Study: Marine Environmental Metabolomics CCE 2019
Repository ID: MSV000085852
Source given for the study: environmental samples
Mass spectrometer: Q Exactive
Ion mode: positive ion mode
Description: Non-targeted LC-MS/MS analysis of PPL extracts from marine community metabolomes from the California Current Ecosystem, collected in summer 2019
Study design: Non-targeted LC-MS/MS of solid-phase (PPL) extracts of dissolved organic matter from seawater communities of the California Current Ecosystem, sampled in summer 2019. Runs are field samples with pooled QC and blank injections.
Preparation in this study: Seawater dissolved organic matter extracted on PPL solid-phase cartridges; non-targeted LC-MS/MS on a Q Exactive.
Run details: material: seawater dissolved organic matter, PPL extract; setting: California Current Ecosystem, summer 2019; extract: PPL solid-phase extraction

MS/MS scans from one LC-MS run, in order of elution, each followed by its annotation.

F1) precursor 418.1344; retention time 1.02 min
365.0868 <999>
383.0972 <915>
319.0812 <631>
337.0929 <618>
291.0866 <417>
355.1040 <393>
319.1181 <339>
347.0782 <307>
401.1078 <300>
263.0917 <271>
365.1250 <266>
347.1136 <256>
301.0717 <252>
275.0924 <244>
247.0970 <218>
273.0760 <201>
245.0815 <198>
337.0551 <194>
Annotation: Best ion formula, uncertain: C17H24NO11+. Estimated probability 0.85.
Peaks:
  245.0815: C14H13O4+
  247.0970: C14H15O4+
  263.0917: C14H15O5+
  273.0760: C15H13O5+
  275.0924: C15H15O5+
  291.0866: C15H15O6+
  301.0717: C16H13O6+
  319.0812: C16H15O7+ loss of CH9NO4
  337.0929: C16H17O8+ loss of CH7NO3
  355.1040: C16H19O9+ loss of CH5NO2
  365.0868: C17H17O9+ loss of 2 H2O + NH3
  383.0972: C17H19O10+ loss of H2O + NH3
  401.1078: C17H21O11+ loss of NH3

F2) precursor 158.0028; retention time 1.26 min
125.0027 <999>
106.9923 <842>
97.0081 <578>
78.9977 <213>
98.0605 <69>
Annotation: No annotation.

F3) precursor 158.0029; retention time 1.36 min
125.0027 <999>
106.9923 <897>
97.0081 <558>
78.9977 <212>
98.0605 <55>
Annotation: Not annotated.

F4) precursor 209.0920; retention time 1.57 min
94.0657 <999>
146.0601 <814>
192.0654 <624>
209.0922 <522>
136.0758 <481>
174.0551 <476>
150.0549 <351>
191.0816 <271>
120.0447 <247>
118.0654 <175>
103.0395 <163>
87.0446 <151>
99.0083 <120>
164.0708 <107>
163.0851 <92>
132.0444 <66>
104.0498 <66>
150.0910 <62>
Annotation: C10H12N2O3, seen as [M+H]+. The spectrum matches Kynurenine, Nc1ccccc1C(=O)CC(N)C(=O)O (MSI level 2). Compound class: Organooxygen compounds.
Peaks:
  94.0657: C6H8N+ (piece *c1ccccc1N)
  99.0083: C4H3O3+
  104.0498: C7H6N+
  118.0654: C8H8N+ loss of C2H5NO3
  120.0447: C7H6NO+ (piece *C(=O)c1ccccc1N)
  132.0444: C8H6NO+ loss of C2H7NO2
  136.0758: C8H10NO+ (piece *CC(=O)c1ccccc1N)
  146.0601: C9H8NO+ loss of CH5NO2
  150.0549: C8H8NO2+ loss of C2H5NO
  164.0708: C9H10NO2+ loss of CH3NO
  174.0551: C10H8NO2+ loss of H2O + NH3
  192.0654: C10H10NO3+ loss of NH3
  209.0922: C10H13N2O3+ (precursor)

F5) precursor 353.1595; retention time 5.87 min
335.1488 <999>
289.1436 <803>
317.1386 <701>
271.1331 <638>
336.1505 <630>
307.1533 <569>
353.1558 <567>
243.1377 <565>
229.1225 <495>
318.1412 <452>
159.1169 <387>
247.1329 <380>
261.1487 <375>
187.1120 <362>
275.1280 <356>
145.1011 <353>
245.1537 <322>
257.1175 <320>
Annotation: Unassigned.

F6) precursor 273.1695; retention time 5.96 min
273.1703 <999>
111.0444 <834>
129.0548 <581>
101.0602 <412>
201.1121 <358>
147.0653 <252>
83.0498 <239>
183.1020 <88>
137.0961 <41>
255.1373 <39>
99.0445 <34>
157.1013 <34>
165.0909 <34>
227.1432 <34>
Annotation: The ion is C14H25O5+. Estimated probability 0.98.
Peaks:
  83.0498: C5H7O+
  99.0445: C5H7O2+
  101.0602: C5H9O2+
  111.0444: C6H7O2+
  129.0548: C6H9O3+
  137.0961: C9H13O+
  147.0653: C6H11O4+
  157.1013: C12H13+
  183.1020: C10H15O3+ loss of C4H10O2
  201.1121: C10H17O4+ loss of C4H8O
  273.1703: C14H25O5+ (precursor)

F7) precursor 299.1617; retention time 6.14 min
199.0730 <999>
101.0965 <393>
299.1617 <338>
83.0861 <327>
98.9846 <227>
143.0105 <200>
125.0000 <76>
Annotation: Formula C12H27O6P, ion [M+H]+. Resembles Bis(2-butoxyethyl) hydrogen phosphate (CCCCOCCOP(=O)(O)OCCOCCCC) but not peak for peak; possibly an isomer.
Peaks:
  83.0861: C6H11+
  98.9846: H4O4P+
  101.0965: C6H13O+
  143.0105: C2H8O5P+
  199.0730: C6H16O5P+
  299.1617: C12H28O6P+ (precursor)

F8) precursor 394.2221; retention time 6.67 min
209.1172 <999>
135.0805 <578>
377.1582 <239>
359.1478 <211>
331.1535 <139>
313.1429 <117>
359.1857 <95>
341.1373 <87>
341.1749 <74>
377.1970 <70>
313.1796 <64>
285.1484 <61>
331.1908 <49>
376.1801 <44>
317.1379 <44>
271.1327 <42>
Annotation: Bisphenol A bis(2,3-dihydroxypropyl) ether, CC(C)(c1ccc(OCC(O)CO)cc1)c1ccc(OCC(O)CO)cc1 or a close isomer (C21H28O6, [M+NH4]+). Class: Benzene and substituted derivatives. Estimated probability 0.90.
Peaks:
  135.0805: C9H11O+
  209.1172: C12H17O3+
  285.1484: C18H21O3+
  331.1908: C20H27O4+ loss of CH5NO2
  341.1749: C21H25O4+ loss of 2 H2O + NH3
  359.1857: C21H27O5+ loss of H2O + NH3
  377.1970: C21H29O6+ loss of NH3
Possible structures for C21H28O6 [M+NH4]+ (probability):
  Bisphenol A bis(2,3-dihydroxypropyl) ether, CC(C)(c1ccc(OCC(O)CO)cc1)c1ccc(OCC(O)CO)cc1 0.45
  something else 0.55

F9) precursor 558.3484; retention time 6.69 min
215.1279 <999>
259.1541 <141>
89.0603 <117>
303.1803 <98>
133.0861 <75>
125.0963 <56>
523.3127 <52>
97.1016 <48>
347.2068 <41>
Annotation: Ion C25H52NO12+, likely [M+NH4]+ of C25H48O12; structure open. Estimated probability 1.00.
Peaks:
  89.0603: C4H9O2+
  97.1016: C7H13+
  125.0963: C8H13O+
  133.0861: C6H13O3+
  215.1279: C11H19O4+
  259.1541: C13H23O5+
  303.1803: C15H27O6+
  523.3127: C25H47O11+ loss of H2O + NH3
Possible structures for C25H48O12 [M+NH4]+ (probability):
  O=C(O)CCCCCCCC(=O)OCCOCCOCCOCCOCCOCCOCCOCCO (in silico) 0.13
  O=C(CCCCCCCC(=O)OCCOCCOCCOCCO)OCCOCCOCCOCCO (in silico) 0.09
  something else 0.78

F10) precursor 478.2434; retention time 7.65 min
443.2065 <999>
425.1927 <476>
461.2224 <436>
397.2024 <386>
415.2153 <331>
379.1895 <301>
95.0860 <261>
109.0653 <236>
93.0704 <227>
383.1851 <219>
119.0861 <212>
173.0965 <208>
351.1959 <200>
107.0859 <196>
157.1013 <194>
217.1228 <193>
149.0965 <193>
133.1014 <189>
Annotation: Ion C25H36NO8+, likely [M+NH4]+ of C25H32O8; structure open. Estimated probability 0.94.
Peaks:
  93.0704: C7H9+
  95.0860: C7H11+
  107.0859: C8H11+
  109.0653: C7H9O+
  119.0861: C9H11+
  133.1014: C10H13+
  149.0965: C10H13O+
  157.1013: C12H13+
  173.0965: C12H13O+
  217.1228: C14H17O2+
  351.1959: C23H27O3+
  397.2024: C24H29O5+ loss of CH7NO3
  443.2065: C25H31O7+ loss of H2O + NH3

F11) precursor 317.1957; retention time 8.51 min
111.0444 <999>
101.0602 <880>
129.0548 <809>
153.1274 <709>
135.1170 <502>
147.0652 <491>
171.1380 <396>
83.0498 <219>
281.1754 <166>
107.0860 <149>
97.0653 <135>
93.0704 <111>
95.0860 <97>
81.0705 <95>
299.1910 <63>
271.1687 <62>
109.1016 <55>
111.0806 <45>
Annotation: Ion C16H29O6+, likely [M+H]+ of C16H28O6; structure open. Estimated probability 0.96.
Peaks:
  81.0705: C6H9+
  83.0498: C5H7O+
  93.0704: C7H9+
  95.0860: C7H11+
  97.0653: C6H9O+
  101.0602: C5H9O2+
  107.0860: C8H11+
  109.1016: C8H13+
  111.0444: C6H7O2+
  111.0806: C7H11O+
  129.0548: C6H9O3+
  135.1170: C10H15+
  147.0652: C6H11O4+
  153.1274: C10H17O+
  171.1380: C10H19O2+
  281.1754: C16H25O4+ loss of 2 H2O

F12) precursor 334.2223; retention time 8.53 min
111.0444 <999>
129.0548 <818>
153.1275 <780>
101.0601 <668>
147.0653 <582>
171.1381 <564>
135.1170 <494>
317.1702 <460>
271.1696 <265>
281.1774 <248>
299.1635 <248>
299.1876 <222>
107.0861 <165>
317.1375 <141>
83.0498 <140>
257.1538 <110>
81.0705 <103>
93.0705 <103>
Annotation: Ion C16H32NO6+, likely [M+NH4]+ of C16H28O6; structure open. Estimated probability 0.95.
Peaks:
  81.0705: C6H9+
  83.0498: C5H7O+
  93.0705: C7H9+
  101.0601: C5H9O2+
  107.0861: C8H11+
  111.0444: C6H7O2+
  129.0548: C6H9O3+
  135.1170: C10H15+
  147.0653: C6H11O4+
  153.1275: C10H17O+
  171.1381: C10H19O2+
Possible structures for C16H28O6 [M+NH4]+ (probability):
  O=C(O)CCCCCCCCCOC(=O)CCCCC(=O)O (in silico) 0.17
  something else 0.83
